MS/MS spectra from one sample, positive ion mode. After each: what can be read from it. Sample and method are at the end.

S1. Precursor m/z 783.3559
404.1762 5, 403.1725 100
The ion is C40H56NaO14+. Energy setting: 27.5.
Fragment ions: 403.1725 C20H28NaO7+

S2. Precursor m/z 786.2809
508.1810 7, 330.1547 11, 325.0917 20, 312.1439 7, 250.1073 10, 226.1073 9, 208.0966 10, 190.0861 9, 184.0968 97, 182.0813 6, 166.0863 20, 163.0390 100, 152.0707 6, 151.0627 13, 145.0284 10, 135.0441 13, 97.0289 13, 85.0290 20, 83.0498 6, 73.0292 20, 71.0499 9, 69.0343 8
The ion is C35H48NO19+. Energy setting: 27.5.
Fragment ions: 69.0343 C4H5O+ | 71.0499 C4H7O+ | 73.0292 C3H5O2+ | 83.0498 C5H7O+ | 85.0290 C4H5O2+ | 97.0289 C5H5O2+ | 135.0441 C8H7O2+ | 145.0284 C9H5O2+ | 151.0627 C8H9NO2+• | 152.0707 C8H10NO2+ | 163.0390 C9H7O3+ | 166.0863 C9H12NO2+ | 182.0813 C9H12NO3+ | 184.0968 C9H14NO3+ | 190.0861 C11H12NO2+ | 208.0966 C11H14NO3+ | 226.1073 C11H16NO4+ | 250.1073 C13H16NO4+ | 312.1439 C15H22NO6+ | 325.0917 C15H17O8+ | 330.1547 C15H24NO7+ | 508.1810 C24H30NO11+

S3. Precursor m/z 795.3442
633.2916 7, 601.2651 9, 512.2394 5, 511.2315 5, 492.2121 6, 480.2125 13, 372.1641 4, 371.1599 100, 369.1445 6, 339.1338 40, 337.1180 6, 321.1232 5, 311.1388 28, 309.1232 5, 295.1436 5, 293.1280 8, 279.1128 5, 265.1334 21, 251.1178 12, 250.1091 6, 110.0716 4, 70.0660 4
Unknown. Energy setting: 27.5.

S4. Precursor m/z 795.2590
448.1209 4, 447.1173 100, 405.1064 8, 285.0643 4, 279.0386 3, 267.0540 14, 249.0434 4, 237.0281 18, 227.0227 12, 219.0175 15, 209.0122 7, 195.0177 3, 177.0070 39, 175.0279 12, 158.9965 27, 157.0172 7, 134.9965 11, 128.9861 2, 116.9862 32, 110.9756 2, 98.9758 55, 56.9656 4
No annotation. Energy setting: 27.5.

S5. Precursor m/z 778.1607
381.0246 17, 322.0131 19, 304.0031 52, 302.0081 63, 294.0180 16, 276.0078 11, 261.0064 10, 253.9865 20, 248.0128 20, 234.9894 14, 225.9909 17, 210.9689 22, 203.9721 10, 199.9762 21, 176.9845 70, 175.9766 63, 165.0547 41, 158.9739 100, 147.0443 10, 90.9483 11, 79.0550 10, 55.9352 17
No confident match or formula. Energy setting: 27.5.

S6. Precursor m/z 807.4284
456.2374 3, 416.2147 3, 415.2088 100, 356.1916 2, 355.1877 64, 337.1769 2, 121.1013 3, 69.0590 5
The ion is C44H64NaO12+. Class: Prenol lipids. Energy setting: 27.5.
Fragment ions: 355.1877 C20H28NaO4+ | 415.2088 C22H32NaO6+

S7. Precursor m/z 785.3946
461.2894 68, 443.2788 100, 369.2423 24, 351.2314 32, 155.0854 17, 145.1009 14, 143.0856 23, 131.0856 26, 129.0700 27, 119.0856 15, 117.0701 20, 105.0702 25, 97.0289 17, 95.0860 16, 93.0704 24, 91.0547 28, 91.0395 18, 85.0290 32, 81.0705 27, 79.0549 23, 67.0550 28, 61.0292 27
The ion is C39H61O16+. Energy setting: 27.5.
Fragment ions: 61.0292 C2H5O2+ | 67.0550 C5H7+ | 79.0549 C6H7+ | 81.0705 C6H9+ | 85.0290 C4H5O2+ | 91.0395 C3H7O3+ | 91.0547 C7H7+ | 93.0704 C7H9+ | 95.0860 C7H11+ | 97.0289 C5H5O2+ | 105.0702 C8H9+ | 117.0701 C9H9+ | 119.0856 C9H11+ | 129.0700 C10H9+ | 131.0856 C10H11+ | 143.0856 C11H11+ | 145.1009 C11H13+ | 155.0854 C12H11+ | 351.2314 C24H31O2+ | 369.2423 C24H33O3+ | 443.2788 C27H39O5+ | 461.2894 C27H41O6+

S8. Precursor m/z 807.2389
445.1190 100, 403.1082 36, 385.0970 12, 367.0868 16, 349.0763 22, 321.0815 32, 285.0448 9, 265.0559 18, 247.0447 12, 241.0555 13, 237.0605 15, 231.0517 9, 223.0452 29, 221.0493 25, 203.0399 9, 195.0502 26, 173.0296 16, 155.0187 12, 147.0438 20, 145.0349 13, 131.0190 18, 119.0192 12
Unassigned. Energy setting: 27.5.

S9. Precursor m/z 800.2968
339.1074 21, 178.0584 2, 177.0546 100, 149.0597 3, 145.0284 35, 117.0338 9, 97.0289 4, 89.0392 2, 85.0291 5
No annotation. Energy setting: 27.5.

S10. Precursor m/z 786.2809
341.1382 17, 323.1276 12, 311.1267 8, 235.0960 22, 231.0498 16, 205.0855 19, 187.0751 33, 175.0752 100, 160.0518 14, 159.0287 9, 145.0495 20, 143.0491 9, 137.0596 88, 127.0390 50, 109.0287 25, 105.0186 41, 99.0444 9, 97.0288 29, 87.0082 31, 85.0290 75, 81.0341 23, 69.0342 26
C35H48NO19+; most likely C35H44O19 as [M+NH4]+. No structure assigned. Energy setting: 27.5.
Fragment ions: 69.0342 C4H5O+ | 81.0341 C5H5O+ | 85.0290 C4H5O2+ | 87.0082 C3H3O3+ | 97.0288 C5H5O2+ | 99.0444 C5H7O2+ | 105.0186 C3H5O4+ | 109.0287 C6H5O2+ | 127.0390 C6H7O3+ | 137.0596 C8H9O2+ | 143.0491 C10H7O+ | 145.0495 C6H9O4+ | 159.0287 C6H7O5+ | 160.0518 C10H8O2+• | 175.0752 C11H11O2+ | 187.0751 C12H11O2+ | 205.0855 C12H13O3+ | 231.0498 C9H11O7+ | 235.0960 C13H15O4+ | 323.1276 C20H19O4+ | 341.1382 C20H21O5+

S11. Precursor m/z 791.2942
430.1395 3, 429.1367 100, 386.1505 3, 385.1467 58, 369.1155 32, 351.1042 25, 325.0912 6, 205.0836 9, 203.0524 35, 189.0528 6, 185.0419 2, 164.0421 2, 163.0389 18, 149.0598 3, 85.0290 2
No confident match or formula. Energy setting: 27.5.

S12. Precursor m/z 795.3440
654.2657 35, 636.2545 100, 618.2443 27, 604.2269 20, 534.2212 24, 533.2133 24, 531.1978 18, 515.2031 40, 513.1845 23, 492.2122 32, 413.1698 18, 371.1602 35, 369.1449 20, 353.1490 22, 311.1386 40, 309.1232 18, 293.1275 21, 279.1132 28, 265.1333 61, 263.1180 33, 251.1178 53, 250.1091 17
Unassigned. Energy setting: 27.5.

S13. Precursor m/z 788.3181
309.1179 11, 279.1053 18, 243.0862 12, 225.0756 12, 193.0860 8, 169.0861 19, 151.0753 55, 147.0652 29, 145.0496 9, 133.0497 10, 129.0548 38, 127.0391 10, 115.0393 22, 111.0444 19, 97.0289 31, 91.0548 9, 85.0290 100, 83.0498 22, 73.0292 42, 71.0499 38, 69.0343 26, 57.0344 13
C32H54NO21+; most likely C32H50O21 as [M+NH4]+. No structure assigned. Class: Organooxygen compounds. Energy setting: 27.5.
Fragment ions: 57.0344 C3H5O+ | 69.0343 C4H5O+ | 71.0499 C4H7O+ | 73.0292 C3H5O2+ | 83.0498 C5H7O+ | 85.0290 C4H5O2+ | 91.0548 C7H7+ | 97.0289 C5H5O2+ | 111.0444 C6H7O2+ | 115.0393 C5H7O3+ | 127.0391 C6H7O3+ | 129.0548 C6H9O3+ | 133.0497 C5H9O4+ | 145.0496 C6H9O4+ | 147.0652 C6H11O4+ | 151.0753 C9H11O2+ | 169.0861 C9H13O3+ | 193.0860 C11H13O3+ | 225.0756 C11H13O5+ | 243.0862 C11H15O6+ | 279.1053 C21H13N+• | 309.1179 C12H21O9+

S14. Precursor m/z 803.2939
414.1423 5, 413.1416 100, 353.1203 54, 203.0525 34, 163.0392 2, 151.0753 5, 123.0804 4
Unknown. Energy setting: 27.5.

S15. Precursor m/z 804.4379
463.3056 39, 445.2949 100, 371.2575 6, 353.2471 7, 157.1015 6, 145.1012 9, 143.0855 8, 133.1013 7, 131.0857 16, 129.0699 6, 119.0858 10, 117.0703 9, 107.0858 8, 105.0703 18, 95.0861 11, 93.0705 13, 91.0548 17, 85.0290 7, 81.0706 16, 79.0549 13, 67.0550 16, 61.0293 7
C39H66NO16+; most likely C39H62O16 as [M+NH4]+. No structure assigned. Energy setting: 27.5.
Fragment ions: 61.0293 C2H5O2+ | 67.0550 C5H7+ | 79.0549 C6H7+ | 81.0706 C6H9+ | 85.0290 C4H5O2+ | 91.0548 C7H7+ | 93.0705 C7H9+ | 95.0861 C7H11+ | 105.0703 C8H9+ | 107.0858 C8H11+ | 117.0703 C9H9+ | 119.0858 C9H11+ | 129.0699 C10H9+ | 131.0857 C10H11+ | 133.1013 C10H13+ | 143.0855 C11H11+ | 145.1012 C11H13+ | 157.1015 C12H13+ | 353.2471 C24H33O2+ | 371.2575 C24H35O3+ | 445.2949 C27H41O5+ | 463.3056 C27H43O6+

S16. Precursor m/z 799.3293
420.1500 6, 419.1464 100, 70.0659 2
Not annotated. Energy setting: 27.5.

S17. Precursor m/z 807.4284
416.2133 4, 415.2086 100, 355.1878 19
The ion is C44H64NaO12+. Class: Prenol lipids. Energy setting: 27.5.
Fragment ions: 355.1878 C20H28NaO4+ | 415.2086 C22H32NaO6+

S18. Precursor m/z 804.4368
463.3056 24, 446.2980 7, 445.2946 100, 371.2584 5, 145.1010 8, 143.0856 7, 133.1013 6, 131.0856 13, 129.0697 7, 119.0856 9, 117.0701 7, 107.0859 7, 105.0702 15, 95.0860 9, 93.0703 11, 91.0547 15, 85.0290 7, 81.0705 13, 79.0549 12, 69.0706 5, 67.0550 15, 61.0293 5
C39H66NO16+; most likely C39H62O16 as [M+NH4]+. No structure assigned. Energy setting: 27.5.
Fragment ions: 61.0293 C2H5O2+ | 67.0550 C5H7+ | 69.0706 C5H9+ | 79.0549 C6H7+ | 81.0705 C6H9+ | 85.0290 C4H5O2+ | 91.0547 C7H7+ | 93.0703 C7H9+ | 95.0860 C7H11+ | 105.0702 C8H9+ | 107.0859 C8H11+ | 117.0701 C9H9+ | 119.0856 C9H11+ | 129.0697 C10H9+ | 131.0856 C10H11+ | 133.1013 C10H13+ | 143.0856 C11H11+ | 145.1010 C11H13+ | 371.2584 C24H35O3+ | 445.2946 C27H41O5+ | 463.3056 C27H43O6+

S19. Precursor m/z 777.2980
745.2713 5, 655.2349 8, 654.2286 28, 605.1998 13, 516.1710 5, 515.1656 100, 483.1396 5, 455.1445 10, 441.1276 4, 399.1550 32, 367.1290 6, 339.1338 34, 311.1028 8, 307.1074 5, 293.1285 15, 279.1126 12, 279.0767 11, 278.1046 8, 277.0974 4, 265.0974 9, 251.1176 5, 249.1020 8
Not annotated. Energy setting: 27.5.

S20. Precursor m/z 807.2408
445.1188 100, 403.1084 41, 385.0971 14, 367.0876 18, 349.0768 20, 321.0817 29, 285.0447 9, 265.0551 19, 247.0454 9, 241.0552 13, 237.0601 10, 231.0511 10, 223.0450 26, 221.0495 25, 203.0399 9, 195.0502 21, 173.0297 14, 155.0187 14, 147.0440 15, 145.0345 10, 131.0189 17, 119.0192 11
No confident match or formula. Energy setting: 27.5.

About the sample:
Study organism: Leonurus japonicus
Acquired on: Q Exactive
Title: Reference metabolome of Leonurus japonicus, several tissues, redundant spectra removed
